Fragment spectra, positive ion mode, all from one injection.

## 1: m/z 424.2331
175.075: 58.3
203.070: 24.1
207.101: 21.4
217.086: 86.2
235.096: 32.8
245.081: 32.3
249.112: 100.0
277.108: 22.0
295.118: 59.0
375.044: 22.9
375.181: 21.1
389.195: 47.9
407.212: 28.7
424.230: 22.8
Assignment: Likely formula C22H30O7 ([M+NH4]+, ion C22H34NO7+). RT 8.4 min.
Fragment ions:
175.075: C11H11O2+
203.070: C12H11O3+
207.101: C12H15O3+
217.086: C13H13O3+
235.096: C13H15O4+
249.112: C14H17O4+
277.108: C15H17O5+
295.118: C15H19O6+
375.181: C21H27O6+ loss of CH7NO
389.195: C22H29O6+ loss of H2O + NH3
424.230: precursor

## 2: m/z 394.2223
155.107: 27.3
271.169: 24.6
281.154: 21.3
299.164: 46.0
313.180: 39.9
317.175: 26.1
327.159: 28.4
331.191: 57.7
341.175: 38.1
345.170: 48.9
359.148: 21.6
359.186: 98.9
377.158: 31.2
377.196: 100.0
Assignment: Likely formula C21H28O6 ([M+NH4]+, ion C21H32NO6+). RT 8.3 min.
Fragment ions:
155.107: C9H15O2+
271.169: C18H23O2+
281.154: C19H21O2+
299.164: C19H23O3+ loss of C2H9NO3
313.180: C20H25O3+ loss of CH7NO3
317.175: C19H25O4+ loss of C2H7NO2
327.159: C20H23O4+ loss of CH9NO2
331.191: C20H27O4+ loss of CH5NO2
341.175: C21H25O4+ loss of 2 H2O + NH3
345.170: C20H25O5+ loss of CH7NO
359.186: C21H27O5+ loss of H2O + NH3
377.196: C21H29O6+ loss of NH3

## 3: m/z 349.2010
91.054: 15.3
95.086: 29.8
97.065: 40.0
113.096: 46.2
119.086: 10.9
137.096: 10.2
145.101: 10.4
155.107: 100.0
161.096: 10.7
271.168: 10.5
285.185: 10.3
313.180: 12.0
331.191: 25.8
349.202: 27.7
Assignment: The ion is C20H29O5+. RT 8.3 min.
Fragment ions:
91.054: C7H7+
95.086: C7H11+
97.065: C6H9O+
113.096: C7H13O+
119.086: C9H11+
137.096: C9H13O+
145.101: C11H13+
155.107: C9H15O2+
161.096: C11H13O+
271.168: C18H23O2+ loss of C2H6O3
285.185: C19H25O2+ loss of CH2O2 + H2O
313.180: C20H25O3+ loss of 2 H2O
331.191: C20H27O4+ loss of H2O
349.202: precursor

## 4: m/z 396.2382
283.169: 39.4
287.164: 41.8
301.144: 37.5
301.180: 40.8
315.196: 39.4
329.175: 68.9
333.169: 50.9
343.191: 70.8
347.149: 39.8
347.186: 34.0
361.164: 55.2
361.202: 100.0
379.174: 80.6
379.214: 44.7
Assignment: Likely formula C21H30O6 ([M+NH4]+, ion C21H34NO6+). RT 8.3 min.
Fragment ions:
283.169: C19H23O2+
287.164: C18H23O3+
301.144: C18H21O4+ loss of C3H13NO2
301.180: C19H25O3+ loss of C2H9NO3
315.196: C20H27O3+ loss of CH7NO3
329.175: C20H25O4+ loss of CH9NO2
333.169: C19H25O5+ loss of C2H9NO
343.191: C21H27O4+ loss of 2 H2O + NH3
347.186: C20H27O5+ loss of CH7NO
361.202: C21H29O5+ loss of H2O + NH3

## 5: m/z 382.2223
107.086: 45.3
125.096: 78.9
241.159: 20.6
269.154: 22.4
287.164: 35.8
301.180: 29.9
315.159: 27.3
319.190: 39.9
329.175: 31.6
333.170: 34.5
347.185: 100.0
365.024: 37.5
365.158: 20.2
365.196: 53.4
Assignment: Likely formula C20H28O6 ([M+NH4]+, ion C20H32NO6+). RT 8.4 min.
Fragment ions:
107.086: C8H11+
125.096: C8H13O+
241.159: C17H21O+
269.154: C18H21O2+
287.164: C18H23O3+ loss of C2H9NO3
301.180: C19H25O3+ loss of CH7NO3
315.159: C19H23O4+ loss of CH9NO2
319.190: C19H27O4+ loss of CH5NO2
329.175: C20H25O4+ loss of 2 H2O + NH3
333.170: C19H25O5+ loss of CH7NO
347.185: C20H27O5+ loss of H2O + NH3
365.196: C20H29O6+ loss of NH3

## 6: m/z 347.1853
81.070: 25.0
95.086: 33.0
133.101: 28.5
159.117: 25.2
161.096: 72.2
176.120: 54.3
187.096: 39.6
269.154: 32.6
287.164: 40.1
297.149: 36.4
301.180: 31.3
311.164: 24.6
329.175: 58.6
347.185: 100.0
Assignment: The ion is C20H27O5+. RT 8.4 min.
Fragment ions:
81.070: C6H9+
95.086: C7H11+
133.101: C10H13+
159.117: C12H15+
161.096: C11H13O+
176.120: C12H16O+•
187.096: C9H15O4+
269.154: C18H21O2+ loss of C2H6O3
287.164: C18H23O3+ loss of C2H4O2
297.149: C19H21O3+ loss of CH6O2
301.180: C19H25O3+ loss of CH2O2
311.164: C20H23O3+ loss of 2 H2O
329.175: C20H25O4+ loss of H2O
347.185: precursor

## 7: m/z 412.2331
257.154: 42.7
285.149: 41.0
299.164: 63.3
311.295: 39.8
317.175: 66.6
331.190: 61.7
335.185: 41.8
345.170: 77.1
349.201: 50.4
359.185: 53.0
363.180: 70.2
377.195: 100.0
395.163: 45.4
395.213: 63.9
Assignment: Likely formula C21H30O7 ([M+NH4]+, ion C21H34NO7+). RT 8.4 min.
Fragment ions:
285.149: C18H21O3+
299.164: C19H23O3+
317.175: C19H25O4+ loss of C2H9NO3
331.190: C20H27O4+ loss of CH7NO3
335.185: C19H27O5+ loss of C2H7NO2
345.170: C20H25O5+ loss of CH9NO2
349.201: C20H29O5+ loss of CH5NO2
359.185: C21H27O5+ loss of 2 H2O + NH3
363.180: C20H27O6+ loss of CH7NO
377.195: C21H29O6+ loss of H2O + NH3

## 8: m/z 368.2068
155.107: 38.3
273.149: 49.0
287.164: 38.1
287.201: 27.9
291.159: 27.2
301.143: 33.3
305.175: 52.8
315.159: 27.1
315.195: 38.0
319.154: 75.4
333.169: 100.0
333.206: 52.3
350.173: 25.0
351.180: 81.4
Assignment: Likely formula C19H26O6 ([M+NH4]+, ion C19H30NO6+). RT 8.3 min.
Fragment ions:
155.107: C9H15O2+
273.149: C17H21O3+ loss of C2H9NO3
287.164: C18H23O3+ loss of CH7NO3
291.159: C17H23O4+ loss of C2H7NO2
301.143: C18H21O4+ loss of CH9NO2
305.175: C18H25O4+ loss of CH5NO2
315.159: C19H23O4+ loss of 2 H2O + NH3
319.154: C18H23O5+ loss of CH7NO
333.169: C19H25O5+ loss of H2O + NH3
350.173: C19H26O6+•
351.180: C19H27O6+ loss of NH3

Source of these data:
Source given for the study: Ocean Environmental Samples
Instrument: Q Exactive
This injection: method: Q Exactive LC-MS
Study: 220420 PlumesBlooms EnvMetabOrbi
Tags: Ocean
